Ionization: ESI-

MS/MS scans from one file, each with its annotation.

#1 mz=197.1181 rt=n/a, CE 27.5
**Dominant** 153.128 [C10H17O-]
**Major** 179.107 [C11H15O2-]
**Minor** 97.065 / 154.131 / 197.118 [C11H17O3- (precursor)]
Assignment: Composition C11H17O3-; not identified further. Estimated probability 1.00.

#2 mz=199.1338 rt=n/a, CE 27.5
**Dominant** 199.134 [C11H19O3- (precursor)]
**Minor** 169.123 [C10H17O2-]
**Trace** 58.005 / 61.987 / 99.008 / 99.080 / 125.096 [C8H13O-] / 127.112 [C8H15O-] / 141.128 [C9H17O-] / 153.128 [C10H17O-] / 155.107 [C9H15O2-] / 171.139 [C10H19O2-] / 181.123 [C11H17O2-] / 197.118
Assignment: Composition C11H19O3-; not identified further. Estimated probability 1.00.

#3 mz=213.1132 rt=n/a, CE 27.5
**Dominant** 169.123 [C10H17O2-]
**Major** 213.113 [C11H17O4- (precursor)]
**Minor** 151.112 [C10H15O-] / 170.126
Assignment: Likely formula C11H18O4 ([M-H]-, ion C11H17O4-). Estimated probability 1.00.

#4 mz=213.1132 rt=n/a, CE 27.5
**Dominant** 169.123 [C10H17O2-]
**Major** 213.113 [C11H17O4- (precursor)]
**Minor** 151.112 [C10H15O-] / 170.126
Assignment: Likely formula C11H18O4 ([M-H]-, ion C11H17O4-). Estimated probability 1.00.

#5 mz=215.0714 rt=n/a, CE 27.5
**Dominant** 215.071 [C13H11O3- (precursor)]
**Major** 172.052 [C11H8O2-•]
**Minor** 67.018 / 109.029 [C6H5O2-] / 135.044 [C8H7O2-] / 173.060 [C11H9O2-] / 185.061 [C12H9O2-] / 187.076 [C12H11O2-]
**Trace** 93.034 / 144.009 / 147.044 [C9H7O2-] / 159.045 [C10H7O2-] / 197.061 [C13H9O2-] / 200.048 [C12H8O3-•]
Assignment: Composition C13H11O3-; not identified further. Estimated probability 0.99.
